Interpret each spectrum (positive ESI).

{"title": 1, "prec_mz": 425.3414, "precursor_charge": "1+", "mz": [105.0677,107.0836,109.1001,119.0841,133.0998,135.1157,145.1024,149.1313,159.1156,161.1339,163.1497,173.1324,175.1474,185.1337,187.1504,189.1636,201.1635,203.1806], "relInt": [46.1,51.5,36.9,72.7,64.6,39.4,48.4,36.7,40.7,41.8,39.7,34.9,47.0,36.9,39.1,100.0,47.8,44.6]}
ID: Composition C29H45O2+; not identified further. tR 9.2 min.
Annotated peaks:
- 109.1001 C8H13+
- 119.0841 C9H11+
- 133.0998 C10H13+
- 135.1157 C10H15+
- 149.1313 C11H17+
- 159.1156 C12H15+
- 173.1324 C13H17+
- 175.1474 C13H19+
- 189.1636 C14H21+
- 201.1635 C15H21+

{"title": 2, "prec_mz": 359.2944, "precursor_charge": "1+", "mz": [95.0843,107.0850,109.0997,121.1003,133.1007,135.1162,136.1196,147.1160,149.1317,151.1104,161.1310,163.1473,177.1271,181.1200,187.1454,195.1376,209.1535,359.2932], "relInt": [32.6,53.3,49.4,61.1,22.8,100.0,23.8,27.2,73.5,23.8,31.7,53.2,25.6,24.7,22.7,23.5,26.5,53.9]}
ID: Level 2: Lithocholic acid | C24H40O3 | [M+H-H2O]+ | CC(CCC(=O)O)C1CCC2C3CCC4CC(O)CCC4(C)C3CCC12C. Class: Lipids and lipid-like molecules / Steroids and steroid derivatives. tR 9.2 min.
Annotated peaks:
- 95.0843 C7H11+
- 107.0850 C8H11+
- 109.0997 C8H13+
- 121.1003 C9H13+
- 133.1007 C10H13+
- 135.1162 C10H15+
- 147.1160 C11H15+
- 149.1317 C11H17+
- 151.1104 C10H15O+
- 161.1310 C12H17+
- 163.1473 C12H19+
- 177.1271 C12H17O+
- 195.1376 C12H19O2+
- 209.1535 C13H21O2+
- 359.2932 C24H39O2+ (precursor)

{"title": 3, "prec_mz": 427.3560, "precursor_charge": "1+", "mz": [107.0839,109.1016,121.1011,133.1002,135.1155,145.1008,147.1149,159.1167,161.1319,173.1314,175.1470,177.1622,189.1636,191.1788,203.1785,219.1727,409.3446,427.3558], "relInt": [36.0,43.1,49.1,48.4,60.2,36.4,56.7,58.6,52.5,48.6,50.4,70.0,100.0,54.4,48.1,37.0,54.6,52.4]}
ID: Composition C29H47O2+; not identified further. tR 9.3 min.
Annotated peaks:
- 109.1016 C8H13+
- 121.1011 C9H13+
- 133.1002 C10H13+
- 135.1155 C10H15+
- 145.1008 C11H13+
- 159.1167 C12H15+
- 161.1319 C12H17+
- 173.1314 C13H17+
- 175.1470 C13H19+
- 177.1622 C13H21+
- 189.1636 C14H21+
- 191.1788 C14H23+
- 203.1785 C15H23+
- 219.1727 C15H23O+
- 409.3446 C29H45O+ (loss of H2O)
- 427.3558 C29H47O2+ (precursor)

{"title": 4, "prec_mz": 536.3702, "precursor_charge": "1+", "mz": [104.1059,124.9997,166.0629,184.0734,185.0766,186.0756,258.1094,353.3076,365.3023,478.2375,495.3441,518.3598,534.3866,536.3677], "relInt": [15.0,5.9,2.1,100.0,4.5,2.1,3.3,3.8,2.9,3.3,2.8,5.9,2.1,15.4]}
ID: Lipid: LPC 19:1 (C27H54NO7P, [M+H]+). The chain is known only by its carbons and double bonds. tR 9.3 min.
Annotated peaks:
- 104.1059 C5H14NO+
- 124.9997 C2H6O4P+
- 184.0734 C5H15NO4P+
- 518.3598 C27H53NO6P+ (loss of H2O)
- 536.3677 C27H55NO7P+ (precursor)

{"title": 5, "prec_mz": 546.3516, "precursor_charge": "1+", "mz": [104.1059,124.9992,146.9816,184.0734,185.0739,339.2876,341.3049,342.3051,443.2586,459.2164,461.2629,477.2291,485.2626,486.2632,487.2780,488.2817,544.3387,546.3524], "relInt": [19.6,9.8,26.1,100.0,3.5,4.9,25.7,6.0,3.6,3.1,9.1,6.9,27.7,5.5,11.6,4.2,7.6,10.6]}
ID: Composition C26H54NNaO7P+; not identified further. Class: Glycerophospholipids. tR 9.3 min.
Annotated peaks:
- 104.1059 C5H14NO+
- 146.9816 C2H5NaO4P+
- 341.3049 C21H41O3+
- 461.2629 C21H43NaO7P+ (loss of C5H11N)
- 487.2780 C23H45NaO7P+ (loss of C3H9N)
- 546.3524 C26H54NNaO7P+ (precursor)

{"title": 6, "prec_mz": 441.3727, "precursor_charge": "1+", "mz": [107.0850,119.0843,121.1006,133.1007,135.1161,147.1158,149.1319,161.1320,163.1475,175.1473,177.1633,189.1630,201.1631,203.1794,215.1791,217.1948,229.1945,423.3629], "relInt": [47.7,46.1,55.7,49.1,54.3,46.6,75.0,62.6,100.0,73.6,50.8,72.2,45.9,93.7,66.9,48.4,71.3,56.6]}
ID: C30H48O2, seen as [M+H]+. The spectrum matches Soyaspongenol C, CC1(C)C=CC2(C)CCC3(C)C(=CCC4C5(C)CCC(O)C(C)(CO)C5CCC43C)C2C1 (MSI level 2). Compound class: Lipids and lipid-like molecules > Prenol lipids. tR 9.4 min.
Annotated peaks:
- 107.0850 C8H11+
- 119.0843 C9H11+
- 121.1006 C9H13+
- 133.1007 C10H13+
- 135.1161 C10H15+
- 147.1158 C11H15+
- 149.1319 C11H17+
- 161.1320 C12H17+
- 163.1475 C12H19+
- 175.1473 C13H19+
- 177.1633 C13H21+
- 189.1630 C14H21+
- 201.1631 C15H21+
- 203.1794 C15H23+
- 215.1791 C16H23+
- 217.1948 C16H25+
- 229.1945 C17H25+
- 423.3629 C30H47O+ (loss of H2O)

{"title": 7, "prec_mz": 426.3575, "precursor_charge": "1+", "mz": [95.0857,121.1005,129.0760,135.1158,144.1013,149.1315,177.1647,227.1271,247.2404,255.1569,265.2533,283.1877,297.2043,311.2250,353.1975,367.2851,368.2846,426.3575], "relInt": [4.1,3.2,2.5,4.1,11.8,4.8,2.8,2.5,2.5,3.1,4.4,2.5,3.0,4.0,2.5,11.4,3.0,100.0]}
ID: Composition C25H48NO4+; not identified further. Class: Fatty Acyls. tR 9.4 min.
Annotated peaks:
- 95.0857 C7H11+
- 121.1005 C9H13+
- 135.1158 C10H15+
- 144.1013 C7H14NO2+
- 149.1315 C11H17+
- 227.1271 C12H19O4+
- 247.2404 C18H31+
- 255.1569 C14H23O4+
- 283.1877 C16H27O4+
- 297.2043 C17H29O4+
- 426.3575 C25H48NO4+ (precursor)

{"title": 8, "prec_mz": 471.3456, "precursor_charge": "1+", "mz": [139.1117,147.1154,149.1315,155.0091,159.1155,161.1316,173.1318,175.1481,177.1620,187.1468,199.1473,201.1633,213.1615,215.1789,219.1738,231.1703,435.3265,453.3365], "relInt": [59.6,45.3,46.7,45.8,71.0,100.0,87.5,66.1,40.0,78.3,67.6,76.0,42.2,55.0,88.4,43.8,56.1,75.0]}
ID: [M+H]+ of C30H46O4; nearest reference CC12CC(O)C3C(C)(C)C(=O)CCC3(C)C1CCC1C3C(C(=C)C)CCC3(C(=O)O)CCC12C, or a close isomer. Belongs to Lipids and lipid-like molecules / Prenol lipids. tR 9.5 min.
Annotated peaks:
- 147.1154 C11H15+
- 149.1315 C11H17+
- 159.1155 C12H15+
- 161.1316 C12H17+
- 173.1318 C13H17+
- 175.1481 C13H19+
- 177.1620 C13H21+
- 187.1468 C14H19+
- 199.1473 C15H19+
- 201.1633 C15H21+
- 215.1789 C16H23+
- 219.1738 C15H23O+
- 435.3265 C30H43O2+ (loss of 2 H2O)
- 453.3365 C30H45O3+ (loss of H2O)

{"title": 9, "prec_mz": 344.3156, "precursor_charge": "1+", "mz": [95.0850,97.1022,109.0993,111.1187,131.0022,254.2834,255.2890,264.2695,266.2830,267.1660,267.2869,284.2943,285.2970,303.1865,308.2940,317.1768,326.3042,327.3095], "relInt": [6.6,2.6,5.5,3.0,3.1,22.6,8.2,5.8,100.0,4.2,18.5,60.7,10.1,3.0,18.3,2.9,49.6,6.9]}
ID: [M+H]+ of Cer 20:0;O2, C20H41NO3. tR 9.5 min.
Annotated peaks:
- 95.0850 C7H11+
- 254.2834 C17H36N+ (loss of C3H6O3)
- 266.2830 C18H36N+ (loss of C2H6O3)
- 284.2943 C18H38NO+ (loss of C2H4O2)
- 308.2940 C20H38NO+ (loss of 2 H2O)
- 326.3042 C20H40NO2+ (loss of H2O)

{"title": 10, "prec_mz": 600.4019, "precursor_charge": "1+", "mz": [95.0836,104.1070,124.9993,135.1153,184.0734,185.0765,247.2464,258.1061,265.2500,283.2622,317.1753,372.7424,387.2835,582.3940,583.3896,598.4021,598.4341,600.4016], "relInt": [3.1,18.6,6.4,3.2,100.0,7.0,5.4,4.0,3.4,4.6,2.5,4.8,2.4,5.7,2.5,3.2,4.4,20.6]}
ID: Level 3: LPC 24:4 | C32H58NO7P | [M+H]+. The chain is known only by its carbons and double bonds. tR 9.8 min.
Annotated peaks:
- 104.1070 C5H14NO+
- 124.9993 C2H6O4P+
- 184.0734 C5H15NO4P+
- 283.2622 C18H35O2+
- 600.4016 C32H59NO7P+ (precursor)

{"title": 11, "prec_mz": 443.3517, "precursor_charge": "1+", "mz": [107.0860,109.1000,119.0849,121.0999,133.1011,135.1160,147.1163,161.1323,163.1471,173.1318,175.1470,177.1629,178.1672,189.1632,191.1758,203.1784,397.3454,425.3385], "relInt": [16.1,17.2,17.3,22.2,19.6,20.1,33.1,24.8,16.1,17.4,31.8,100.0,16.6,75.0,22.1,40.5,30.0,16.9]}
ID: Composition C29H47O3+; not identified further. tR 9.9 min.
Structure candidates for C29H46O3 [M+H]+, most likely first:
- 18% CC(=O)C1CCC2(C=O)CCC3(C)C(CCC4C5(C)CCC(O)C(C)(C)C5CCC43C)C12
- 8% C=C(C)C1CCC2(C(=O)O)CCC3C(CCC4C3(C)CCC3C(C)(C)C(O)CCC34C)C12
- 74% not listed
Annotated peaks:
- 107.0860 C8H11+
- 109.1000 C8H13+
- 119.0849 C9H11+
- 121.0999 C9H13+
- 133.1011 C10H13+
- 135.1160 C10H15+
- 147.1163 C11H15+
- 161.1323 C12H17+
- 163.1471 C12H19+
- 173.1318 C13H17+
- 175.1470 C13H19+
- 177.1629 C13H21+
- 189.1632 C14H21+
- 203.1784 C15H23+
- 397.3454 C28H45O+ (loss of CH2O2)
- 425.3385 C29H45O2+ (loss of H2O)

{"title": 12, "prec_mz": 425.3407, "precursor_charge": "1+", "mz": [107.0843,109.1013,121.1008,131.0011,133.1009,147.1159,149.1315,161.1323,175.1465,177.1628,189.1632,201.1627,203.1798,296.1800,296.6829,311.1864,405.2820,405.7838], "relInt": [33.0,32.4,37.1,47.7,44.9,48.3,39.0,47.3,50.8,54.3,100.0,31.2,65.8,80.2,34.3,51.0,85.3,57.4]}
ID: Composition C29H45O2+; not identified further. Class: Prenol lipids. tR 9.9 min.
Annotated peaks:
- 107.0843 C8H11+
- 109.1013 C8H13+
- 121.1008 C9H13+
- 133.1009 C10H13+
- 147.1159 C11H15+
- 149.1315 C11H17+
- 161.1323 C12H17+
- 175.1465 C13H19+
- 177.1628 C13H21+
- 189.1632 C14H21+
- 201.1627 C15H21+

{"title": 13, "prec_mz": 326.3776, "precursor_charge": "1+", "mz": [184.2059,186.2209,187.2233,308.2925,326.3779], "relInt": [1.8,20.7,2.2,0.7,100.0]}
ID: Didecyl-dimethylammonium, CCCCCCCCCC[N+](C)(C)CCCCCCCCCC or a close isomer (C22H48N, [M]+). Class: Organonitrogen compounds. tR 10.2 min.
Structure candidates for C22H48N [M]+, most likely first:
- 96% Didecyl-dimethylammonium, CCCCCCCCCC[N+](C)(C)CCCCCCCCCC
- 4% not listed
Annotated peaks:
- 184.2059 C12H26N+
- 186.2209 C12H28N+
- 326.3779 C22H48N+ (precursor)

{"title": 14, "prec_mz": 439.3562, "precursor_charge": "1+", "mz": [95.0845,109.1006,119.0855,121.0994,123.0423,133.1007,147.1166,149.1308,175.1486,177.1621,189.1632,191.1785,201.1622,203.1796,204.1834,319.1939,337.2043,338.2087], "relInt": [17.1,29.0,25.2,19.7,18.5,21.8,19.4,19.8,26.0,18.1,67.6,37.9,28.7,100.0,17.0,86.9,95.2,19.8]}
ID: Composition C30H47O2+; not identified further. Class: Prenol lipids. tR 10.3 min.
Annotated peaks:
- 95.0845 C7H11+
- 109.1006 C8H13+
- 119.0855 C9H11+
- 133.1007 C10H13+
- 147.1166 C11H15+
- 177.1621 C13H21+
- 189.1632 C14H21+
- 191.1785 C14H23+
- 201.1622 C15H21+
- 203.1796 C15H23+

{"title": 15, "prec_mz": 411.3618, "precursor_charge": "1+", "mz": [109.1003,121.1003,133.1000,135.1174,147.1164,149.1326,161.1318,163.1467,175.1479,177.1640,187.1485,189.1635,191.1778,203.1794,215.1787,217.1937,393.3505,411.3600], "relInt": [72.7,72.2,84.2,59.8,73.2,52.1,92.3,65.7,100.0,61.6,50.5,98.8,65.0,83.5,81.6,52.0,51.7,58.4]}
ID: Composition C29H47O+; not identified further. Class: Prenol lipids. tR 10.4 min.
Annotated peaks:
- 109.1003 C8H13+
- 121.1003 C9H13+
- 133.1000 C10H13+
- 147.1164 C11H15+
- 149.1326 C11H17+
- 161.1318 C12H17+
- 163.1467 C12H19+
- 175.1479 C13H19+
- 177.1640 C13H21+
- 187.1485 C14H19+
- 189.1635 C14H21+
- 191.1778 C14H23+
- 203.1794 C15H23+
- 215.1787 C16H23+
- 217.1937 C16H25+
- 393.3505 C29H45+ (loss of H2O)
- 411.3600 C29H47O+ (precursor)

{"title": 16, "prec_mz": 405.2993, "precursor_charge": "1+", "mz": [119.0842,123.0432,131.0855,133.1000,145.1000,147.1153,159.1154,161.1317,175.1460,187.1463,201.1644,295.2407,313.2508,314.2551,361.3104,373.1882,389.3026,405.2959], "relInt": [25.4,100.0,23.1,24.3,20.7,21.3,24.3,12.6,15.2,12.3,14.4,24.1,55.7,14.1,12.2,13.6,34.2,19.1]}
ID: Composition C25H41O4+; not identified further. tR 10.4 min.
Annotated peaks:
- 119.0842 C9H11+
- 123.0432 C7H7O2+
- 131.0855 C10H11+
- 133.1000 C10H13+
- 145.1000 C11H13+
- 147.1153 C11H15+
- 159.1154 C12H15+
- 161.1317 C12H17+
- 187.1463 C14H19+
- 295.2407 C22H31+
- 313.2508 C22H33O+ (loss of C3H8O3)
- 361.3104 C24H41O2+ (loss of CO2)
- 405.2959 C25H41O4+ (precursor)

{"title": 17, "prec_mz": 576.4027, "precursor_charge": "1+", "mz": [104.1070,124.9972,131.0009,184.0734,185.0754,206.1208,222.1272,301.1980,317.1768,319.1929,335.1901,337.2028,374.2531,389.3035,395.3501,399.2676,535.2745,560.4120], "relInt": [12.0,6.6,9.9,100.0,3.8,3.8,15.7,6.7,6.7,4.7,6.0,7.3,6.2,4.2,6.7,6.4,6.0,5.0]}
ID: LPC 22:2, C30H58NO7P, [M+H]+; lysophosphatidylcholine by its class-specific fragments. tR 10.4 min.
Annotated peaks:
- 104.1070 C5H14NO+
- 184.0734 C5H15NO4P+
- 222.1272 C16H16N+
- 395.3501 C25H47O3+

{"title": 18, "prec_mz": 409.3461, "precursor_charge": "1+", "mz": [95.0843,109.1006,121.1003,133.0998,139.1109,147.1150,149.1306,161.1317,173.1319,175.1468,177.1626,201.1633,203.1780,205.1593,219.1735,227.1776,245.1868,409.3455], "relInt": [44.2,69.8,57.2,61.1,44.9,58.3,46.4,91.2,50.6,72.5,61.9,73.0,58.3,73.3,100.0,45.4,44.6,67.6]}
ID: Composition C29H45O+; not identified further. tR 10.6 min.
Annotated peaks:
- 95.0843 C7H11+
- 109.1006 C8H13+
- 121.1003 C9H13+
- 133.0998 C10H13+
- 139.1109 C9H15O+
- 161.1317 C12H17+
- 173.1319 C13H17+
- 175.1468 C13H19+
- 177.1626 C13H21+
- 201.1633 C15H21+
- 203.1780 C15H23+
- 219.1735 C15H23O+
- 227.1776 C17H23+
- 409.3455 C29H45O+ (precursor)

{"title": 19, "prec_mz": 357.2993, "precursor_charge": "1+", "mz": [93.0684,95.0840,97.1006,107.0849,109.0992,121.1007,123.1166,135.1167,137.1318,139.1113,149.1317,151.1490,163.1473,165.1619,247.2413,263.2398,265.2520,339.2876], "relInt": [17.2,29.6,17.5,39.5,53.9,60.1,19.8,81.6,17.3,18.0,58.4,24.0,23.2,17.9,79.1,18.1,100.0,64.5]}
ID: C21H40O4, [M+H]+: MG 18:1 or an isomer (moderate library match). The chain is known only by its carbons and double bonds. Belongs to monoacylglycerol. tR 10.7 min.
Annotated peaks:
- 97.1006 C7H13+
- 107.0849 C8H11+
- 121.1007 C9H13+
- 123.1166 C9H15+
- 135.1167 C10H15+
- 137.1318 C10H17+
- 139.1113 C9H15O+
- 149.1317 C11H17+
- 163.1473 C12H19+
- 247.2413 C18H31+
- 265.2520 C18H33O+ (loss of C3H8O3)
- 339.2876 C21H39O3+ (loss of H2O)

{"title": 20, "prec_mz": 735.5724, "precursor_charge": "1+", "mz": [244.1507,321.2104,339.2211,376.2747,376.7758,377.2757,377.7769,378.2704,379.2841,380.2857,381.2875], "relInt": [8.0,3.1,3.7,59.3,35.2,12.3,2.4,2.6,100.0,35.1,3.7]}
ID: Composition C42H80NaO8+; not identified further. Class: Glycerolipids. tR 10.8 min.
Annotated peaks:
- 376.2747 C27H36O+•
- 379.2841 C23H39O4+

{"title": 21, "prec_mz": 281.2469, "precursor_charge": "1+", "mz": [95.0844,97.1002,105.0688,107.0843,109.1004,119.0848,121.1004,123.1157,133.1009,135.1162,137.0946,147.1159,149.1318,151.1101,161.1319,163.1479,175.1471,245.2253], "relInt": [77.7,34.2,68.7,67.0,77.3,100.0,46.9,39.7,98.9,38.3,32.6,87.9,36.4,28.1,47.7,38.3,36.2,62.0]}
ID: Tentative: FA 18:2 (C18H32O2, [M+H]+). The chain is known only by its carbons and double bonds. (fatty acid). tR 10.9 min.
Annotated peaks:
- 95.0844 C7H11+
- 97.1002 C7H13+
- 105.0688 C8H9+
- 107.0843 C8H11+
- 109.1004 C8H13+
- 119.0848 C9H11+
- 121.1004 C9H13+
- 123.1157 C9H15+
- 133.1009 C10H13+
- 135.1162 C10H15+
- 137.0946 C9H13O+
- 147.1159 C11H15+
- 149.1318 C11H17+
- 163.1479 C12H19+
- 245.2253 C18H29+ (loss of 2 H2O)

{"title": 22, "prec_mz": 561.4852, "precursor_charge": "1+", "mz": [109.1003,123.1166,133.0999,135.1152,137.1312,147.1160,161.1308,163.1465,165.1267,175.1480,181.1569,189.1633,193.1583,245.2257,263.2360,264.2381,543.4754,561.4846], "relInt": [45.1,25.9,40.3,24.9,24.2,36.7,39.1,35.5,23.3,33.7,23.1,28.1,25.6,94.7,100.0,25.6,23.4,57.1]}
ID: Composition C36H65O4+; not identified further. Class: Fatty Acyls. tR 11.0 min.
Annotated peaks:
- 109.1003 C8H13+
- 123.1166 C9H15+
- 133.0999 C10H13+
- 137.1312 C10H17+
- 147.1160 C11H15+
- 161.1308 C12H17+
- 163.1465 C12H19+
- 165.1267 C11H17O+
- 175.1480 C13H19+
- 181.1569 C12H21O+
- 189.1633 C14H21+
- 193.1583 C13H21O+
- 245.2257 C18H29+
- 263.2360 C18H31O+
- 543.4754 C36H63O3+ (loss of H2O)
- 561.4846 C36H65O4+ (precursor)

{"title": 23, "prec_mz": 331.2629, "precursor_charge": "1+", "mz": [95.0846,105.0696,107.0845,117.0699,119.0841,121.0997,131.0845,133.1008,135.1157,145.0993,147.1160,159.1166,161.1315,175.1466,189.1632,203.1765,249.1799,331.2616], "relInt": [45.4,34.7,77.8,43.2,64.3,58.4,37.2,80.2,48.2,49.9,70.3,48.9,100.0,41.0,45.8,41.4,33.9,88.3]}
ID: Composition C22H35O2+; not identified further. tR 11.1 min.
Annotated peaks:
- 95.0846 C7H11+
- 105.0696 C8H9+
- 107.0845 C8H11+
- 117.0699 C9H9+
- 119.0841 C9H11+
- 131.0845 C10H11+
- 133.1008 C10H13+
- 135.1157 C10H15+
- 147.1160 C11H15+
- 159.1166 C12H15+
- 161.1315 C12H17+
- 175.1466 C13H19+
- 189.1632 C14H21+
- 331.2616 C22H35O2+ (precursor)

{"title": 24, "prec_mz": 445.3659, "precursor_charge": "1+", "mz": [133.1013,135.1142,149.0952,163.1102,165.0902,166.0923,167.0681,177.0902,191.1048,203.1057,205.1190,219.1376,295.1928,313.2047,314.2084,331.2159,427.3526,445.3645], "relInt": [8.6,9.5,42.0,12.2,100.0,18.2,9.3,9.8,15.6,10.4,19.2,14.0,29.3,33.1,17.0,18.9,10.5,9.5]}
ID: Composition C29H49O3+; not identified further. Class: Prenol lipids. tR 11.3 min.
Annotated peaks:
- 133.1013 C10H13+
- 149.0952 C10H13O+
- 163.1102 C11H15O+
- 165.0902 C10H13O2+
- 177.0902 C11H13O2+
- 191.1048 C12H15O2+
- 203.1057 C13H15O2+
- 219.1376 C14H19O2+

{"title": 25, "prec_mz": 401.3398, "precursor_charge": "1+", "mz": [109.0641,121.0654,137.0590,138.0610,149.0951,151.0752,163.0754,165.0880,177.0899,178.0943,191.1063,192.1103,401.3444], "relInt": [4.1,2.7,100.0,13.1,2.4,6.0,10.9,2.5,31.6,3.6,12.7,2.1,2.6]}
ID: Composition C27H45O2+; not identified further. Class: Prenol lipids. tR 11.3 min.
Structure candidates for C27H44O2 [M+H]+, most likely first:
- 30% CC(=CCCC1(C)CCc2cc(O)cc(C)c2O1)CCCC(C)CCCC(C)C
- 70% not listed
Annotated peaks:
- 109.0641 C7H9O+
- 137.0590 C8H9O2+
- 151.0752 C9H11O2+
- 163.0754 C10H11O2+
- 177.0899 C11H13O2+
- 191.1063 C12H15O2+
- 401.3444 C27H45O2+ (precursor)

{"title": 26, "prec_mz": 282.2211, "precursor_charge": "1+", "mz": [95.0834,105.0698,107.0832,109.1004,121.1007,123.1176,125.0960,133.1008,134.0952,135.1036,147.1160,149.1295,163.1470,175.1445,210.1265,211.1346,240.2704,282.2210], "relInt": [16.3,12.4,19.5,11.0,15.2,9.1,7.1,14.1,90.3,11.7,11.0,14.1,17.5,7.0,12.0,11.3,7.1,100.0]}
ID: Composition C20H28N+; not identified further. tR 11.4 min.
Annotated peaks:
- 105.0698 C8H9+
- 109.1004 C8H13+
- 121.1007 C9H13+
- 133.1008 C10H13+
- 134.0952 C9H12N+
- 135.1036 C9H13N+•
- 147.1160 C11H15+
- 163.1470 C12H19+
- 210.1265 C15H16N+ (loss of C5H12)
- 211.1346 C15H17N+•
- 282.2210 C20H28N+ (precursor)

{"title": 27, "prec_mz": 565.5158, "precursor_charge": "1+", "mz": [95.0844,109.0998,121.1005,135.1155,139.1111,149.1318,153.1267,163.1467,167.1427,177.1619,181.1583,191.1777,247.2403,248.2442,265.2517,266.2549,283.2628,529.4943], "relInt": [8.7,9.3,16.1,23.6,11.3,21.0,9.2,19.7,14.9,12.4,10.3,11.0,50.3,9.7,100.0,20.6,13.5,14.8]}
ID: Composition C36H69O4+; not identified further. Class: Fatty Acyls. tR 11.5 min.
Annotated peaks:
- 95.0844 C7H11+
- 109.0998 C8H13+
- 121.1005 C9H13+
- 135.1155 C10H15+
- 139.1111 C9H15O+
- 149.1318 C11H17+
- 153.1267 C10H17O+
- 163.1467 C12H19+
- 167.1427 C11H19O+
- 181.1583 C12H21O+
- 191.1777 C14H23+
- 247.2403 C18H31+
- 265.2517 C18H33O+
- 283.2628 C18H35O2+
- 529.4943 C36H65O2+ (loss of 2 H2O)

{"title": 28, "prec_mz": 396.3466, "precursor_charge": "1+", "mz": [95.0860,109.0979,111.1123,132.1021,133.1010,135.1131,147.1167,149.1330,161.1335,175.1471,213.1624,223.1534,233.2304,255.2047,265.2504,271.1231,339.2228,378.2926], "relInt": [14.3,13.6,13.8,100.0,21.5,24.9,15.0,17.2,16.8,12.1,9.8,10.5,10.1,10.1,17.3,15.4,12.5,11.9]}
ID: Composition C24H46NO3+; not identified further. tR 11.6 min.
Annotated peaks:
- 95.0860 C7H11+
- 132.1021 C6H14NO2+
- 133.1010 C10H13+
- 147.1167 C11H15+
- 175.1471 C13H19+
- 213.1624 C16H21+
- 265.2504 C18H33O+

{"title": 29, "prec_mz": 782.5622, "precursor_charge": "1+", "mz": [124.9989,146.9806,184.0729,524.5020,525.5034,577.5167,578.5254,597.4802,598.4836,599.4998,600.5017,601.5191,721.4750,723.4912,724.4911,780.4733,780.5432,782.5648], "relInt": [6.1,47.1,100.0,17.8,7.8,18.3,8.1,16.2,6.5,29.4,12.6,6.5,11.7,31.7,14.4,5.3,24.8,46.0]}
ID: Composition C42H82NNaO8P+; not identified further. Class: Glycerophospholipids. tR 11.7 min.
Annotated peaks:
- 146.9806 C2H5NaO4P+
- 524.5020 C33H66NO3+
- 601.5191 C39H69O4+
- 723.4912 C39H73NaO8P+ (loss of C3H9N)
- 782.5648 C42H82NNaO8P+ (precursor)

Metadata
Organism: Mus musculus
Instrument: maXis
Preparation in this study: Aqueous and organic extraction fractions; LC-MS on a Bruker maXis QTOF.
Extract: aqueous
Project: Mouse dataset
